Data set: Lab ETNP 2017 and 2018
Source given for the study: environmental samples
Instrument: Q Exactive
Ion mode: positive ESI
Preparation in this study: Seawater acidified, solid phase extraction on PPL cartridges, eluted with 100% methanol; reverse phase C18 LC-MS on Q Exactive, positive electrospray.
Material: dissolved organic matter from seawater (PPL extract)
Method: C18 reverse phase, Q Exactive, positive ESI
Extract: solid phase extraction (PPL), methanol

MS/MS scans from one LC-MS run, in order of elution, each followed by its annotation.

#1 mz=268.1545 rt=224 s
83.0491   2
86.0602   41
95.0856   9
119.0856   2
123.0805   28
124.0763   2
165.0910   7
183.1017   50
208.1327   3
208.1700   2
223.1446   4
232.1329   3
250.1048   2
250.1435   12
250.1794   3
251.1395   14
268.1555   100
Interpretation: Ion formula C14H22NO4+; adduct and structure open.
Peak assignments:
- 268.1555 precursor
- 250.1435 C14H20NO3+
- 232.1329 C14H18NO2+
- 208.1327 C12H18NO2+
- 183.1017 C10H15O3+
- 165.0910 C10H13O2+
- 124.0763 C7H10NO+
- 123.0805 C8H11O+
- 119.0856 C9H11+
- 95.0856 C7H11+
- 86.0602 C4H8NO+
- 83.0491 C5H7O+

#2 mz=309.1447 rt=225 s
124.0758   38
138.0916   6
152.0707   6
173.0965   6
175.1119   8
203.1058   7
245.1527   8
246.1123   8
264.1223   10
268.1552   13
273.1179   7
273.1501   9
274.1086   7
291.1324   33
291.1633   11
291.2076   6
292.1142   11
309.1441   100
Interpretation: Ion formula C15H21N2O5+; adduct and structure open.
Peak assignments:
- 309.1441 precursor
- 274.1086 C15H16NO4+
- 264.1223 C14H18NO4+
- 246.1123 C14H16NO3+
- 175.1119 C12H15O+
- 173.0965 C12H13O+
- 152.0707 C8H10NO2+
- 138.0916 C8H12NO+
- 124.0758 C7H10NO+

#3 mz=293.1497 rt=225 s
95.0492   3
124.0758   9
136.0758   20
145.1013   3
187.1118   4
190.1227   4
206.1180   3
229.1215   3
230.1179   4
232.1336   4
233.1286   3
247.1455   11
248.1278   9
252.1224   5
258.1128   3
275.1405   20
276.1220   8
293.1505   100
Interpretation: Ion formula C15H21N2O4+; adduct and structure open.
Peak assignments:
- 293.1505 precursor
- 276.1220 C15H18NO4+
- 275.1405 C15H19N2O3+
- 258.1128 C15H16NO3+
- 252.1224 C13H18NO4+
- 248.1278 C14H18NO3+
- 233.1286 C13H17N2O2+
- 232.1336 C14H18NO2+
- 230.1179 C14H16NO2+
- 206.1180 C12H16NO2+
- 190.1227 C12H16NO+
- 187.1118 C13H15O+
- 145.1013 C11H13+
- 136.0758 C8H10NO+
- 124.0758 C7H10NO+
- 95.0492 C6H7O+
Structure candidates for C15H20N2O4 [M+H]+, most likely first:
- Bripiodionen, CC(C)C1OC(=C2C(=O)C(CC(N)=O)N=C2O)C=CC1C (0.08)
- Epiderstatin, CC1CC(C)C(O)=NC1=CC(=O)CC1CC(=O)N=C(O)C1 (0.04)
- other (0.88)

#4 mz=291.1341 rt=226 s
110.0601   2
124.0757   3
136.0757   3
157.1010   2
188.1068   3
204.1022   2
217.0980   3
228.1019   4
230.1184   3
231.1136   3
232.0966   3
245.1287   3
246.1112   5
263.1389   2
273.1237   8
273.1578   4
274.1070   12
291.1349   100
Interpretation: Ion formula C15H19N2O4+; adduct and structure open.
Peak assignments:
- 291.1349 precursor
- 274.1070 C15H16NO4+
- 273.1237 C15H17N2O3+
- 263.1389 C14H19N2O3+
- 245.1287 C14H17N2O2+
- 232.0966 C13H14NO3+
- 231.1136 C13H15N2O2+
- 230.1184 C14H16NO2+
- 228.1019 C14H14NO2+
- 217.0980 C12H13N2O2+
- 204.1022 C12H14NO2+
- 188.1068 C12H14NO+
- 157.1010 C12H13+
- 136.0757 C8H10NO+
- 124.0757 C7H10NO+
- 110.0601 C6H8NO+

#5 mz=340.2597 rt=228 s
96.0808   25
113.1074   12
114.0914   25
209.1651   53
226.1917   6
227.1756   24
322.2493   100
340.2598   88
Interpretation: Ion formula C18H34N3O3+; adduct and structure open.
Peak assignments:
- 340.2598 precursor
- 322.2493 C18H32N3O2+
- 227.1756 C12H23N2O2+
- 226.1917 C12H24N3O+
- 209.1651 C12H21N2O+
- 114.0914 C6H12NO+
- 113.1074 C6H13N2+
- 96.0808 C6H10N+

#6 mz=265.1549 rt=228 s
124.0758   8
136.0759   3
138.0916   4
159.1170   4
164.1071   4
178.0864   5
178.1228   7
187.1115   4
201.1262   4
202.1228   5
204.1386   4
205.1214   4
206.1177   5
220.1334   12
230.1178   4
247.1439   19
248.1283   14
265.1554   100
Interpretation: Ion formula C14H21N2O3+; adduct and structure open.
Peak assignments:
- 265.1554 precursor
- 248.1283 C14H18NO3+
- 247.1439 C14H19N2O2+
- 230.1178 C14H16NO2+
- 220.1334 C13H18NO2+
- 206.1177 C12H16NO2+
- 204.1386 C13H18NO+
- 202.1228 C13H16NO+
- 187.1115 C13H15O+
- 178.1228 C11H16NO+
- 178.0864 C10H12NO2+
- 164.1071 C10H14NO+
- 159.1170 C12H15+
- 138.0916 C8H12NO+
- 136.0759 C8H10NO+
- 124.0758 C7H10NO+

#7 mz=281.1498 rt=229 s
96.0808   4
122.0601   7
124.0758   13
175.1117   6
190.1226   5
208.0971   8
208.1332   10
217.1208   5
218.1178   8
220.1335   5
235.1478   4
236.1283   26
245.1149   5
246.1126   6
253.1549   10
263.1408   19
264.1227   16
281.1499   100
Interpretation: Ion formula C14H21N2O4+; adduct and structure open.
Peak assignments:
- 281.1499 precursor
- 264.1227 C14H18NO4+
- 253.1549 C13H21N2O3+
- 246.1126 C14H16NO3+
- 236.1283 C13H18NO3+
- 220.1335 C13H18NO2+
- 218.1178 C13H16NO2+
- 208.1332 C12H18NO2+
- 208.0971 C11H14NO3+
- 190.1226 C12H16NO+
- 175.1117 C12H15O+
- 124.0758 C7H10NO+
- 122.0601 C7H8NO+
- 96.0808 C6H10N+

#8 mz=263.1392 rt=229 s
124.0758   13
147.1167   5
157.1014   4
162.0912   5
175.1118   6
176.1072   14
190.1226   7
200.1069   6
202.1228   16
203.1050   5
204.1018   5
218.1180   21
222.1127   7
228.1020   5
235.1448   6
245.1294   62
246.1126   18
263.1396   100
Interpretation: Ion formula C14H19N2O3+; adduct and structure open.
Peak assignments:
- 263.1396 precursor
- 246.1126 C14H16NO3+
- 245.1294 C14H17N2O2+
- 235.1448 C13H19N2O2+
- 228.1020 C14H14NO2+
- 222.1127 C12H16NO3+
- 218.1180 C13H16NO2+
- 204.1018 C12H14NO2+
- 202.1228 C13H16NO+
- 200.1069 C13H14NO+
- 190.1226 C12H16NO+
- 176.1072 C11H14NO+
- 175.1118 C12H15O+
- 162.0912 C10H12NO+
- 157.1014 C12H13+
- 147.1167 C11H15+
- 124.0758 C7H10NO+

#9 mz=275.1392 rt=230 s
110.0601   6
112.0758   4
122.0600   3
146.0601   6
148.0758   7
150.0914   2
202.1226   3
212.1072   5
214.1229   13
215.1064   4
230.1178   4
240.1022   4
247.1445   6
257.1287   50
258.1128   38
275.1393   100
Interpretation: Ion formula C15H19N2O3+; adduct and structure open.
Peak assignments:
- 275.1393 precursor
- 258.1128 C15H16NO3+
- 257.1287 C15H17N2O2+
- 247.1445 C14H19N2O2+
- 240.1022 C15H14NO2+
- 230.1178 C14H16NO2+
- 215.1064 C14H15O2+
- 214.1229 C14H16NO+
- 212.1072 C14H14NO+
- 202.1226 C13H16NO+
- 150.0914 C9H12NO+
- 148.0758 C9H10NO+
- 146.0601 C9H8NO+
- 122.0600 C7H8NO+
- 112.0758 C6H10NO+
- 110.0601 C6H8NO+

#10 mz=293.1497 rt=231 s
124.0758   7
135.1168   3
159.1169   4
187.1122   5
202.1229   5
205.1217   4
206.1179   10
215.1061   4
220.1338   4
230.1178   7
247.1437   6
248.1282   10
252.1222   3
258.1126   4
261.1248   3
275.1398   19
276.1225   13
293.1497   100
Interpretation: C15H21N2O4+; most likely C15H20N2O4 as [M+H]+. No structure assigned.
Peak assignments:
- 293.1497 precursor
- 276.1225 C15H18NO4+
- 275.1398 C15H19N2O3+
- 261.1248 C14H17N2O3+
- 258.1126 C15H16NO3+
- 252.1222 C13H18NO4+
- 248.1282 C14H18NO3+
- 247.1437 C14H19N2O2+
- 230.1178 C14H16NO2+
- 220.1338 C13H18NO2+
- 215.1061 C14H15O2+
- 206.1179 C12H16NO2+
- 205.1217 C13H17O2+
- 202.1229 C13H16NO+
- 187.1122 C13H15O+
- 159.1169 C12H15+
- 135.1168 C10H15+
- 124.0758 C7H10NO+
Structure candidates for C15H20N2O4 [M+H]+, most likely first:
- Bripiodionen, CC(C)C1OC(=C2C(=O)C(CC(N)=O)N=C2O)C=CC1C (0.17)
- Epiderstatin, CC1CC(C)C(O)=NC1=CC(=O)CC1CC(=O)N=C(O)C1 (0.09)
- other (0.74)

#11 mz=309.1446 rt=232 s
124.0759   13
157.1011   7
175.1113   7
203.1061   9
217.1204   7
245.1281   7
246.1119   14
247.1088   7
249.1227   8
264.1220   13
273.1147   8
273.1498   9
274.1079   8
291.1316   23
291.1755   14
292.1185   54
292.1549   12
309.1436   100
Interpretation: Ion formula C15H21N2O5+; adduct and structure open.
Peak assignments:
- 309.1436 precursor
- 292.1185 C15H18NO5+
- 274.1079 C15H16NO4+
- 249.1227 C13H17N2O3+
- 247.1088 C13H15N2O3+
- 246.1119 C14H16NO3+
- 245.1281 C14H17N2O2+
- 203.1061 C13H15O2+
- 175.1113 C12H15O+
- 157.1011 C12H13+
- 124.0759 C7H10NO+

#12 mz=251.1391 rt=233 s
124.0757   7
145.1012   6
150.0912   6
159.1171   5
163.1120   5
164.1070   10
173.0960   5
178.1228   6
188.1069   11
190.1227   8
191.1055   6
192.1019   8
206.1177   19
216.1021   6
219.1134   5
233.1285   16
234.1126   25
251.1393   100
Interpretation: Ion formula C13H19N2O3+; adduct and structure open.
Peak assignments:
- 251.1393 precursor
- 234.1126 C13H16NO3+
- 233.1285 C13H17N2O2+
- 219.1134 C12H15N2O2+
- 216.1021 C13H14NO2+
- 206.1177 C12H16NO2+
- 192.1019 C11H14NO2+
- 190.1227 C12H16NO+
- 188.1069 C12H14NO+
- 178.1228 C11H16NO+
- 173.0960 C12H13O+
- 164.1070 C10H14NO+
- 163.1120 C11H15O+
- 159.1171 C12H15+
- 150.0912 C9H12NO+
- 145.1012 C11H13+
- 124.0757 C7H10NO+

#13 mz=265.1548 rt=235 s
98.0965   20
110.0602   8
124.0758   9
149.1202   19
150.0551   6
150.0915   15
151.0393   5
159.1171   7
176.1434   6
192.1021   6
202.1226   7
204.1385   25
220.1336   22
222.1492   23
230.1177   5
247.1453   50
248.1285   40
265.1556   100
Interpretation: Ion formula C14H21N2O3+; adduct and structure open.
Peak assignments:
- 265.1556 precursor
- 248.1285 C14H18NO3+
- 247.1453 C14H19N2O2+
- 230.1177 C14H16NO2+
- 222.1492 C13H20NO2+
- 220.1336 C13H18NO2+
- 204.1385 C13H18NO+
- 202.1226 C13H16NO+
- 192.1021 C11H14NO2+
- 176.1434 C12H18N+
- 159.1171 C12H15+
- 151.0393 C8H7O3+
- 150.0915 C9H12NO+
- 150.0551 C8H8NO2+
- 149.1202 C10H15N+•
- 124.0758 C7H10NO+
- 110.0602 C6H8NO+
- 98.0965 C6H12N+

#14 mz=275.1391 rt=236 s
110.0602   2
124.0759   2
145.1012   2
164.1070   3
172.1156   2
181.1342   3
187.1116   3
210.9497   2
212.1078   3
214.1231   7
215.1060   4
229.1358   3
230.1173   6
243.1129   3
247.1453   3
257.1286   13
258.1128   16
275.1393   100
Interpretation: Ion formula C15H19N2O3+; adduct and structure open.
Peak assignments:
- 275.1393 precursor
- 258.1128 C15H16NO3+
- 257.1286 C15H17N2O2+
- 247.1453 C14H19N2O2+
- 243.1129 C14H15N2O2+
- 230.1173 C14H16NO2+
- 215.1060 C14H15O2+
- 214.1231 C14H16NO+
- 212.1078 C14H14NO+
- 187.1116 C13H15O+
- 164.1070 C10H14NO+
- 145.1012 C11H13+
- 124.0759 C7H10NO+
- 110.0602 C6H8NO+

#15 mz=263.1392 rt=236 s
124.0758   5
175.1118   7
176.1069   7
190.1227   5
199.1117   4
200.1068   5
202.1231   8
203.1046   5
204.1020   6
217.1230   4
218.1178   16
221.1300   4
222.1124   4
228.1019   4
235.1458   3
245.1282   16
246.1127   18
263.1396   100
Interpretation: Ion formula C14H19N2O3+; adduct and structure open.
Peak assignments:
- 263.1396 precursor
- 246.1127 C14H16NO3+
- 245.1282 C14H17N2O2+
- 228.1019 C14H14NO2+
- 222.1124 C12H16NO3+
- 218.1178 C13H16NO2+
- 204.1020 C12H14NO2+
- 202.1231 C13H16NO+
- 200.1068 C13H14NO+
- 190.1227 C12H16NO+
- 176.1069 C11H14NO+
- 175.1118 C12H15O+
- 124.0758 C7H10NO+

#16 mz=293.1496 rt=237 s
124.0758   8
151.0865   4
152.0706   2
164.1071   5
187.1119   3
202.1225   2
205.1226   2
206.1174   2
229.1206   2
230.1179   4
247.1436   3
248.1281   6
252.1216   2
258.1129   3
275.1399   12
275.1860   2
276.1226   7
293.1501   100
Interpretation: Ion formula C15H21N2O4+; adduct and structure open.
Peak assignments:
- 293.1501 precursor
- 276.1226 C15H18NO4+
- 275.1399 C15H19N2O3+
- 258.1129 C15H16NO3+
- 248.1281 C14H18NO3+
- 247.1436 C14H19N2O2+
- 230.1179 C14H16NO2+
- 206.1174 C12H16NO2+
- 205.1226 C13H17O2+
- 202.1225 C13H16NO+
- 187.1119 C13H15O+
- 164.1071 C10H14NO+
- 152.0706 C8H10NO2+
- 151.0865 C8H11N2O+
- 124.0758 C7H10NO+
Structure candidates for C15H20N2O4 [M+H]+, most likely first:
- Epiderstatin, CC1CC(C)C(O)=NC1=CC(=O)CC1CC(=O)N=C(O)C1 (0.12)
- Bripiodionen, CC(C)C1OC(=C2C(=O)C(CC(N)=O)N=C2O)C=CC1C (0.08)
- CC1CC(C)C(=O)C(C(=N)CC2CC(=O)NC(=O)C2)C1=O (0.06)
- CC1(C)CC(=O)C(C(=N)CC2CC(=O)NC(=O)C2)=C(O)C1 (0.03)
- other (0.71)

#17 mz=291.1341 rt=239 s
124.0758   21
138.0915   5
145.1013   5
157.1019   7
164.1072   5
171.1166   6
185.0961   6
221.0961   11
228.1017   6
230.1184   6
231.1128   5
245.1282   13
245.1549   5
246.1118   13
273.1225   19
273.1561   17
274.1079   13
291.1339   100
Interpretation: Ion formula C15H19N2O4+; adduct and structure open.
Peak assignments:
- 291.1339 precursor
- 274.1079 C15H16NO4+
- 273.1225 C15H17N2O3+
- 246.1118 C14H16NO3+
- 245.1282 C14H17N2O2+
- 231.1128 C13H15N2O2+
- 230.1184 C14H16NO2+
- 228.1017 C14H14NO2+
- 185.0961 C13H13O+
- 171.1166 C13H15+
- 164.1072 C10H14NO+
- 157.1019 C12H13+
- 145.1013 C11H13+
- 138.0915 C8H12NO+
- 124.0758 C7H10NO+

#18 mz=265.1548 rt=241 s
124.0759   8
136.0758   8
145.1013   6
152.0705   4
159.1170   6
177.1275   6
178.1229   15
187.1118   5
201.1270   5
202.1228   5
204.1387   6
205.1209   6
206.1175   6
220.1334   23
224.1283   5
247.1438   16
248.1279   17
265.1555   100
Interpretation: Ion formula C14H21N2O3+; adduct and structure open.
Peak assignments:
- 265.1555 precursor
- 248.1279 C14H18NO3+
- 247.1438 C14H19N2O2+
- 224.1283 C12H18NO3+
- 220.1334 C13H18NO2+
- 206.1175 C12H16NO2+
- 204.1387 C13H18NO+
- 202.1228 C13H16NO+
- 187.1118 C13H15O+
- 178.1229 C11H16NO+
- 177.1275 C12H17O+
- 159.1170 C12H15+
- 152.0705 C8H10NO2+
- 145.1013 C11H13+
- 136.0758 C8H10NO+
- 124.0759 C7H10NO+

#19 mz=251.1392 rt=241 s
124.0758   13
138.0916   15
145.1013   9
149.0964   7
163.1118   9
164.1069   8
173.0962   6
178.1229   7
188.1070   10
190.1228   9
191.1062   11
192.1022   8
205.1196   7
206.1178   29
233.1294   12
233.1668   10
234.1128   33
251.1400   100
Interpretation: Ion formula C13H19N2O3+; adduct and structure open.
Peak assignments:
- 251.1400 precursor
- 234.1128 C13H16NO3+
- 233.1294 C13H17N2O2+
- 206.1178 C12H16NO2+
- 192.1022 C11H14NO2+
- 191.1062 C12H15O2+
- 190.1228 C12H16NO+
- 188.1070 C12H14NO+
- 178.1229 C11H16NO+
- 173.0962 C12H13O+
- 164.1069 C10H14NO+
- 163.1118 C11H15O+
- 149.0964 C10H13O+
- 145.1013 C11H13+
- 138.0916 C8H12NO+
- 124.0758 C7H10NO+

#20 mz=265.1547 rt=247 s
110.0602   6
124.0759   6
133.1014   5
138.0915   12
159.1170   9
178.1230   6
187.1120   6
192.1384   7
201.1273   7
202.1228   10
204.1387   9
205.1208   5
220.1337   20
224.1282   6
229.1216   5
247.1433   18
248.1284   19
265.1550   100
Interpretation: Ion formula C14H21N2O3+; adduct and structure open.
Peak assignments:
- 265.1550 precursor
- 248.1284 C14H18NO3+
- 247.1433 C14H19N2O2+
- 224.1282 C12H18NO3+
- 220.1337 C13H18NO2+
- 204.1387 C13H18NO+
- 202.1228 C13H16NO+
- 192.1384 C12H18NO+
- 187.1120 C13H15O+
- 178.1230 C11H16NO+
- 159.1170 C12H15+
- 138.0915 C8H12NO+
- 133.1014 C10H13+
- 124.0759 C7H10NO+
- 110.0602 C6H8NO+

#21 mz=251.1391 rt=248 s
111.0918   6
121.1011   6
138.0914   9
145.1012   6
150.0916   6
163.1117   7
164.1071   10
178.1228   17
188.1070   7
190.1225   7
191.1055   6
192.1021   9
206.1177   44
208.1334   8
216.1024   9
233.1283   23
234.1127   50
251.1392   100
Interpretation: Ion formula C13H19N2O3+; adduct and structure open.
Peak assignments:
- 251.1392 precursor
- 234.1127 C13H16NO3+
- 233.1283 C13H17N2O2+
- 216.1024 C13H14NO2+
- 208.1334 C12H18NO2+
- 206.1177 C12H16NO2+
- 192.1021 C11H14NO2+
- 190.1225 C12H16NO+
- 188.1070 C12H14NO+
- 178.1228 C11H16NO+
- 164.1071 C10H14NO+
- 163.1117 C11H15O+
- 150.0916 C9H12NO+
- 145.1012 C11H13+
- 138.0914 C8H12NO+
- 121.1011 C9H13+
- 111.0918 C6H11N2+

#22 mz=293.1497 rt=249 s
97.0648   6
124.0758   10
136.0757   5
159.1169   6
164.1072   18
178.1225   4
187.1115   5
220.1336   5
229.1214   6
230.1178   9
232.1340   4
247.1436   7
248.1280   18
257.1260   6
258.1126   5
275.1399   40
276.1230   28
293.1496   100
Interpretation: C15H21N2O4+; most likely C15H20N2O4 as [M+H]+. No structure assigned.
Peak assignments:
- 293.1496 precursor
- 276.1230 C15H18NO4+
- 275.1399 C15H19N2O3+
- 258.1126 C15H16NO3+
- 248.1280 C14H18NO3+
- 247.1436 C14H19N2O2+
- 232.1340 C14H18NO2+
- 230.1178 C14H16NO2+
- 220.1336 C13H18NO2+
- 187.1115 C13H15O+
- 178.1225 C11H16NO+
- 164.1072 C10H14NO+
- 159.1169 C12H15+
- 136.0757 C8H10NO+
- 124.0758 C7H10NO+
- 97.0648 C6H9O+
Structure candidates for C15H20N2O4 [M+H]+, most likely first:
- Bripiodionen, CC(C)C1OC(=C2C(=O)C(CC(N)=O)N=C2O)C=CC1C (0.17)
- Epiderstatin, CC1CC(C)C(O)=NC1=CC(=O)CC1CC(=O)N=C(O)C1 (0.09)
- other (0.74)

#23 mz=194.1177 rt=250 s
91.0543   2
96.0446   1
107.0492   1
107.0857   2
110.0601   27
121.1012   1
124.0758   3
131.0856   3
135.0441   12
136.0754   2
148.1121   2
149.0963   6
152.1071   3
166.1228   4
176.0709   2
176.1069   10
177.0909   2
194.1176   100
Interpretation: C11H16NO2+; most likely C11H15NO2 as [M+H]+. No structure assigned.
Peak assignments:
- 194.1176 precursor
- 177.0909 C11H13O2+
- 176.1069 C11H14NO+
- 166.1228 C10H16NO+
- 152.1071 C9H14NO+
- 149.0963 C10H13O+
- 148.1121 C10H14N+
- 136.0754 C8H10NO+
- 135.0441 C8H7O2+
- 131.0856 C10H11+
- 124.0758 C7H10NO+
- 121.1012 C9H13+
- 110.0601 C6H8NO+
- 107.0857 C8H11+
- 107.0492 C7H7O+
- 96.0446 C5H6NO+
- 91.0543 C7H7+

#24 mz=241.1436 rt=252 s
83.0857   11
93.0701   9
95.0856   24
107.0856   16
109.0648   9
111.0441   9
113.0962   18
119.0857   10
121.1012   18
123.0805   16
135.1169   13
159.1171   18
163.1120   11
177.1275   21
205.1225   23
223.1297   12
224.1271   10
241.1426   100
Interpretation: C13H21O4+; most likely C13H20O4 as [M+H]+. No structure assigned.
Peak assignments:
- 241.1426 precursor
- 205.1225 C13H17O2+
- 177.1275 C12H17O+
- 163.1120 C11H15O+
- 159.1171 C12H15+
- 135.1169 C10H15+
- 123.0805 C8H11O+
- 121.1012 C9H13+
- 119.0857 C9H11+
- 113.0962 C7H13O+
- 111.0441 C6H7O2+
- 109.0648 C7H9O+
- 107.0856 C8H11+
- 95.0856 C7H11+
- 93.0701 C7H9+
- 83.0857 C6H11+

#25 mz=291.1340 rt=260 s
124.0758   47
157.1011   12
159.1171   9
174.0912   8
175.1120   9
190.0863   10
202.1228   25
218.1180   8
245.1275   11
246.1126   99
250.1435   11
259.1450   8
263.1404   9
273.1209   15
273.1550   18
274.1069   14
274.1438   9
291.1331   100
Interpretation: Ion formula C15H19N2O4+; adduct and structure open.
Peak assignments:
- 291.1331 precursor
- 274.1069 C15H16NO4+
- 263.1404 C14H19N2O3+
- 246.1126 C14H16NO3+
- 245.1275 C14H17N2O2+
- 218.1180 C13H16NO2+
- 202.1228 C13H16NO+
- 190.0863 C11H12NO2+
- 175.1120 C12H15O+
- 174.0912 C11H12NO+
- 159.1171 C12H15+
- 157.1011 C12H13+
- 124.0758 C7H10NO+

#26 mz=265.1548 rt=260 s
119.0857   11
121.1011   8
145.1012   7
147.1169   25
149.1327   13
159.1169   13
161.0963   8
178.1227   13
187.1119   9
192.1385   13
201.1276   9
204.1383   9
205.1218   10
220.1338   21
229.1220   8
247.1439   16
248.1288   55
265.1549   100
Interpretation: Ion formula C14H21N2O3+; adduct and structure open.
Peak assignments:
- 265.1549 precursor
- 248.1288 C14H18NO3+
- 247.1439 C14H19N2O2+
- 220.1338 C13H18NO2+
- 205.1218 C13H17O2+
- 204.1383 C13H18NO+
- 192.1385 C12H18NO+
- 187.1119 C13H15O+
- 178.1227 C11H16NO+
- 161.0963 C11H13O+
- 159.1169 C12H15+
- 149.1327 C11H17+
- 147.1169 C11H15+
- 145.1012 C11H13+
- 121.1011 C9H13+
- 119.0857 C9H11+

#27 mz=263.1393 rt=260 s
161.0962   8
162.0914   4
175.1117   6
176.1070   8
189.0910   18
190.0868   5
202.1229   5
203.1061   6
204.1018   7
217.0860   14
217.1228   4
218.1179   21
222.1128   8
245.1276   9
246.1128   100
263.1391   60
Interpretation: Ion formula C14H19N2O3+; adduct and structure open.
Peak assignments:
- 263.1391 precursor
- 246.1128 C14H16NO3+
- 245.1276 C14H17N2O2+
- 222.1128 C12H16NO3+
- 218.1179 C13H16NO2+
- 217.0860 C13H13O3+
- 204.1018 C12H14NO2+
- 203.1061 C13H15O2+
- 202.1229 C13H16NO+
- 190.0868 C11H12NO2+
- 189.0910 C12H13O2+
- 176.1070 C11H14NO+
- 175.1117 C12H15O+
- 162.0914 C10H12NO+
- 161.0962 C11H13O+

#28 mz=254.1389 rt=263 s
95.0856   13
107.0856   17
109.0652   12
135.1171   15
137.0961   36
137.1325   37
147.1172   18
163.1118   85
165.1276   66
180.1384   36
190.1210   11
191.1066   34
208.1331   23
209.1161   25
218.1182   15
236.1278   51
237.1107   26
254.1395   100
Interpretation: Ion formula C13H20NO4+; adduct and structure open.
Peak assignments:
- 254.1395 precursor
- 236.1278 C13H18NO3+
- 218.1182 C13H16NO2+
- 208.1331 C12H18NO2+
- 191.1066 C12H15O2+
- 180.1384 C11H18NO+
- 165.1276 C11H17O+
- 163.1118 C11H15O+
- 147.1172 C11H15+
- 137.1325 C10H17+
- 137.0961 C9H13O+
- 135.1171 C10H15+
- 109.0652 C7H9O+
- 107.0856 C8H11+
- 95.0856 C7H11+

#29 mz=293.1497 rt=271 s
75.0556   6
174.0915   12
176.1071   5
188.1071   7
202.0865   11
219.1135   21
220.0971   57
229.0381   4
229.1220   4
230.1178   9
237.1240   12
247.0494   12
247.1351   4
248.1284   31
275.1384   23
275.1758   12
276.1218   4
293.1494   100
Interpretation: C15H21N2O4+; most likely C15H20N2O4 as [M+H]+. No structure assigned.
Peak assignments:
- 293.1494 precursor
- 275.1384 C15H19N2O3+
- 248.1284 C14H18NO3+
- 237.1240 C12H17N2O3+
- 230.1178 C14H16NO2+
- 220.0971 C12H14NO3+
- 219.1135 C12H15N2O2+
- 202.0865 C12H12NO2+
- 188.1071 C12H14NO+
- 176.1071 C11H14NO+
- 174.0915 C11H12NO+
- 75.0556 C2H7N2O+
Structure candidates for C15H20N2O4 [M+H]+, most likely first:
- Epiderstatin, CC1CC(C)C(O)=NC1=CC(=O)CC1CC(=O)N=C(O)C1 (0.10)
- Bripiodionen, CC(C)C1OC(=C2C(=O)C(CC(N)=O)N=C2O)C=CC1C (0.06)
- other (0.84)
